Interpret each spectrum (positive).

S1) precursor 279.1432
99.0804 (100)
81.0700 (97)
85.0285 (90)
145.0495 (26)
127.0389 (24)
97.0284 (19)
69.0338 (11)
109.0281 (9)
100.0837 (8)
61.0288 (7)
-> C12H23O7+; most likely C12H22O7 as [M+H]+. No structure assigned. Likely class: Organooxygen compounds. Confidence 0.96. Observed at 53 s.
Candidates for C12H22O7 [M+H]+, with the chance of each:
OCC1OC(OC2CCC(O)CC2)C(O)C(O)C1O (14%)
OCC1OC(OC2CCCCC2O)C(O)C(O)C1O (in silico) (9%)
not listed (77%)
Peak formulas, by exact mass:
145.0495 = C6H9O4+
127.0389 = C6H7O3+
109.0281 = C6H5O2+
99.0804 = C6H11O+
97.0284 = C5H5O2+
85.0285 = C4H5O2+
81.0700 = C6H9+
69.0338 = C4H5O+
61.0288 = C2H5O2+

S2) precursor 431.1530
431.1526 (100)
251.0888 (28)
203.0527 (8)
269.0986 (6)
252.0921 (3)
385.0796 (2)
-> C17H28NaO11+; most likely C17H28O11 as [M+Na]+. No structure assigned. Likely class: Prenol lipids. Confidence 0.98. Observed at 55 s.
Peak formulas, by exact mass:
431.1526 = C17H28NaO11+ precursor
269.0986 = C11H18NaO6+
251.0888 = C11H16NaO5+
203.0527 = C6H12NaO6+

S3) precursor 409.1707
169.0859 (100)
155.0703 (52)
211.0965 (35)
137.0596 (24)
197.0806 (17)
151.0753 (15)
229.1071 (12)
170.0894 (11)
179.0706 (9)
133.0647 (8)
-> C17H29O11+; most likely C17H28O11 as [M+H]+. No structure assigned. Confidence 0.97. Observed at 58 s.
Peak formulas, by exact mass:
229.1071 = C11H17O5+
211.0965 = C11H15O4+
197.0806 = C10H13O4+
179.0706 = C10H11O3+
169.0859 = C9H13O3+
155.0703 = C8H11O3+
151.0753 = C9H11O2+
133.0647 = C9H9O+

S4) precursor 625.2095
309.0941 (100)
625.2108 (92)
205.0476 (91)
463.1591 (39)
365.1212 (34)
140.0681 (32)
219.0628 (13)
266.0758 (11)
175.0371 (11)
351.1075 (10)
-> C27H38NaO15+; most likely C27H38O15 as [M+Na]+. No structure assigned. Confidence 0.93. Observed at 59 s.
Candidates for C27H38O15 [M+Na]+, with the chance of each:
COc1cc(C(O)C(CO)Oc2c(OC)cc(C(O)C(O)CO)cc2OC)ccc1OC1OC(CO)C(O)C(O)C1O (in silico) (20%)
not listed (80%)
Peak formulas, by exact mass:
625.2108 = C27H38NaO15+ precursor
351.1075 = C17H19O8+
309.0941 = C13H18NaO7+
266.0758 = C11H15NaO6+•
219.0628 = C10H12NaO4+
205.0476 = C9H10NaO4+
175.0371 = C8H8NaO3+

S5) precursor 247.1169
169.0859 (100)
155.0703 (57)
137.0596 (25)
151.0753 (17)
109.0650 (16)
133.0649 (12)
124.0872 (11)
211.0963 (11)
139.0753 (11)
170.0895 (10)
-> C11H19O6+; most likely C11H18O6 as [M+H]+. No structure assigned. Confidence 0.96. Observed at 61 s.
Peak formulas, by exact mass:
211.0963 = C11H15O4+ loss of 2 H2O
169.0859 = C9H13O3+ loss of C2H6O3
155.0703 = C8H11O3+ loss of C3H8O3
151.0753 = C9H11O2+ loss of C2H8O4
139.0753 = C8H11O2+
133.0649 = C9H9O+
109.0650 = C7H9O+

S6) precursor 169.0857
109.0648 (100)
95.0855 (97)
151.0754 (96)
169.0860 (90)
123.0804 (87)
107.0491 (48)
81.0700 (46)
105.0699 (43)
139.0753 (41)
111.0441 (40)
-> Composition C9H13O3+; not identified further. Confidence 1.00. Possibly an in-source product of S5. Observed at 63 s.
Peak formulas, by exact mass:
169.0860 = C9H13O3+ precursor
151.0754 = C9H11O2+ loss of H2O
139.0753 = C8H11O2+ loss of CH2O
123.0804 = C8H11O+ loss of CH2O2
111.0441 = C6H7O2+ loss of C3H6O
109.0648 = C7H9O+ loss of C2H4O2
107.0491 = C7H7O+ loss of C2H6O2
105.0699 = C8H9+ loss of CH2O2 + H2O
95.0855 = C7H11+ loss of C2H2O3
81.0700 = C6H9+ loss of C3H4O3

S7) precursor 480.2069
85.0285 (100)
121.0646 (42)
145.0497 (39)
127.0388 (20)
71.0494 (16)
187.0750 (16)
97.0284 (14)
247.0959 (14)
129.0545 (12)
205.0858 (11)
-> C20H34NO12+; most likely C20H30O12 as [M+NH4]+. No structure assigned. Confidence 0.97. Observed at 63 s.
Peak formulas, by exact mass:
247.0959 = C14H15O4+
205.0858 = C12H13O3+
187.0750 = C12H11O2+
145.0497 = C6H9O4+
129.0545 = C6H9O3+
127.0388 = C6H7O3+
121.0646 = C8H9O+
97.0284 = C5H5O2+
85.0285 = C4H5O2+
71.0494 = C4H7O+

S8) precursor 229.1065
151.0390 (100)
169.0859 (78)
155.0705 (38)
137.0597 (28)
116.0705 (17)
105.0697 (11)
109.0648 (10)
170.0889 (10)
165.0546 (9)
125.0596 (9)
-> C11H17O5+; most likely C11H16O5 as [M+H]+. No structure assigned. Confidence 0.89. Observed at 66 s.
Peak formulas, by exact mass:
169.0859 = C9H13O3+ loss of C2H4O2
165.0546 = C9H9O3+ loss of C2H8O2
155.0705 = C8H11O3+ loss of C3H6O2
151.0390 = C8H7O3+ loss of C3H10O2
125.0596 = C7H9O2+
109.0648 = C7H9O+
105.0697 = C8H9+

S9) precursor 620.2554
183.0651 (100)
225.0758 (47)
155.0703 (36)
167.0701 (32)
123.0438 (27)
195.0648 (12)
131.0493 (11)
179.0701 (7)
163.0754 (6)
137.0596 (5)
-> C27H42NO15+; most likely C27H38O15 as [M+NH4]+. No structure assigned. Confidence 0.99. Observed at 67 s.
Candidates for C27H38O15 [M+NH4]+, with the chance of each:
COc1cc(C(O)C(CO)Oc2c(OC)cc(C(O)C(O)CO)cc2OC)ccc1OC1OC(CO)C(O)C(O)C1O (in silico) (9%)
COc1cc(C(OC2OC(CO)C(O)C(O)C2O)C(CO)Oc2c(OC)cc(C(O)C(O)CO)cc2OC)ccc1O (in silico) (5%)
not listed (86%)
Peak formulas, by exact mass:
225.0758 = C11H13O5+
195.0648 = C10H11O4+
183.0651 = C9H11O4+
179.0701 = C10H11O3+
167.0701 = C9H11O3+
163.0754 = C10H11O2+
155.0703 = C8H11O3+
131.0493 = C9H7O+
123.0438 = C7H7O2+

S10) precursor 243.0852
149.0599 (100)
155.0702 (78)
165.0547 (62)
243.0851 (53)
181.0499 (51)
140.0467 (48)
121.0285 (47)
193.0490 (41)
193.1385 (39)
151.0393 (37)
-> C11H15O6+; most likely C11H14O6 as [M+H]+. No structure assigned. Confidence 0.99. Observed at 67 s.
Candidates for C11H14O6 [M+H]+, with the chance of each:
2,3-dihydroxy-1-(4-hydroxy-3,5-dimethoxyphenyl)propan-1-one, COc1cc(C(=O)C(O)CO)cc(OC)c1O (44%)
methyl 2-hydroxy-2-(4-hydroxy-3,5-dimethoxyphenyl)acetate, COC(=O)C(O)c1cc(OC)c(O)c(OC)c1 (7%)
COC(=O)C(O)Cc1cc(O)c(O)c(OC)c1 (5%)
not listed (44%)
Peak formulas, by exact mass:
243.0851 = C11H15O6+ precursor
193.0490 = C10H9O4+ loss of CH6O2
181.0499 = C9H9O4+ loss of C2H6O2
165.0547 = C9H9O3+ loss of C2H6O3
155.0702 = C8H11O3+ loss of C3H4O3
151.0393 = C8H7O3+ loss of C3H8O3
149.0599 = C9H9O2+ loss of C2H6O4
140.0467 = C7H8O3+•
121.0285 = C7H5O2+

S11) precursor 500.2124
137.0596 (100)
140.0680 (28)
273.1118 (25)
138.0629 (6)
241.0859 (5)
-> C23H34NO11+; most likely C23H30O11 as [M+NH4]+. No structure assigned. Confidence 0.95. Observed at 68 s.
Candidates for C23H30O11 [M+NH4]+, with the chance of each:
Hovetrichoside A, COc1cc(C(CO)C(OC2OC(CO)C(O)C(O)C2O)c2ccc(O)c(OC)c2)ccc1O (12%)
COc1cc(C(CO)C(O)c2ccc(OC3OC(CO)C(O)C(O)C3O)c(OC)c2)ccc1O (11%)
not listed (77%)
Peak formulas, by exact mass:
273.1118 = C16H17O4+
241.0859 = C15H13O3+

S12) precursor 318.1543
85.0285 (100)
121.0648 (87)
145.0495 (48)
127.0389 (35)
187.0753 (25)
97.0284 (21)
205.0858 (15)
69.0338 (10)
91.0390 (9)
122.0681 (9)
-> C14H20O7, seen as [M+NH4]+. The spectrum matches Salidroside, OCC1OC(OCCc2ccc(O)cc2)C(O)C(O)C1O (MSI level 2). The spectrum does not separate it from 2-[4-(2-hydroxyethyl)phenoxy]-6-(hydroxymethyl)oxane-3,4,5-triol (OCCc1ccc(OC2OC(CO)C(O)C(O)C2O)cc1). Belongs to Organooxygen compounds. Observed at 68 s.
Peak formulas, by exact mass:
205.0858 = C12H13O3+
187.0753 = C12H11O2+
145.0495 = C6H9O4+
127.0389 = C6H7O3+
121.0648 = C8H9O+
97.0284 = C5H5O2+
91.0390 = C3H7O3+
85.0285 = C4H5O2+
69.0338 = C4H5O+

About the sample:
Organism: Mus musculus
Acquired on: Q Exactive
Preparation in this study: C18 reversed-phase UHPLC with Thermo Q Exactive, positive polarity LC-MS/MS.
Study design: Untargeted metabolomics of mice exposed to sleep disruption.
Treatment: sleep disruption (group not specified)
Method: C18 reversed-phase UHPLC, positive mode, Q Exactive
Strain: C57BL/6N
Data set: ONR MouseStudy
